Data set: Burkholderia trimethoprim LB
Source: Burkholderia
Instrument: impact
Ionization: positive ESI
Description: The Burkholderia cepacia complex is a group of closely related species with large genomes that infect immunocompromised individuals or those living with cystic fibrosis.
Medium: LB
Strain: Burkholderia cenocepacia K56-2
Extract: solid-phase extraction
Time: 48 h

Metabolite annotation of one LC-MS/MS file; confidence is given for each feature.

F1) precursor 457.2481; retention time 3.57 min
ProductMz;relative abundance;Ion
70.0649;92;C4H8N+
153.1022;20;C8H13N2O+
169.1339;21;C9H17N2O+
197.1285;46;C10H17N2O2+
211.1443;29;C11H19N2O2+
229.1545;100;C11H21N2O3+
245.1287;58;C14H17N2O2+
263.1389;60;C14H19N2O3+
360.1919;42;C19H26N3O4+ (C2H11NOS lost)
457.2472;21;C21H37N4O5S+ (precursor)
What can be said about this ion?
Likely formula C21H36N4O5S ([M+H]+, ion C21H37N4O5S+).

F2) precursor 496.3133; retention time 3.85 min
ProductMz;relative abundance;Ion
70.0650;100;C4H8N+
86.0963;19;C5H12N+
183.1496;58;
211.1446;21;C11H19N2O2+
215.1391;19;C10H19N2O3+
217.1334;17;C13H17N2O+
245.1277;21;C14H17N2O2+
286.1760;61;C13H24N3O4+
375.7162;17;
496.3121;51;C24H42N5O6+ (precursor)
What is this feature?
Likely formula C24H41N5O6 ([M+H]+, ion C24H42N5O6+). Class: Polypeptides.

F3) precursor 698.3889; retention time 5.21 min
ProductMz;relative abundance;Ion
70.0649;33;C4H8N+
141.1027;16;C7H13N2O+
155.0810;29;C7H11N2O2+
183.1497;11;
217.1341;24;C13H17N2O+
229.1552;72;C11H21N2O3+
244.1307;11;C11H14N7+
245.1310;14;
371.2076;18;
698.3846;100;C35H52N7O8+ (precursor)
Best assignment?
Likely formula C35H51N7O8 ([M+H]+, ion C35H52N7O8+). Class: Polypeptides.

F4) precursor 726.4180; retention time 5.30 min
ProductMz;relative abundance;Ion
70.0650;23;C4H8N+
155.0816;42;C7H11N2O2+
183.1496;32;
211.1443;22;C11H19N2O2+
217.1338;27;C13H17N2O+
229.1551;30;C11H21N2O3+
252.1341;19;C12H18N3O3+
337.2246;25;
724.4015;28;
726.4158;100;C37H56N7O8+ (precursor)
Annotation?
Likely formula C37H55N7O8 ([M+H]+, ion C37H56N7O8+). Class: Polypeptides.
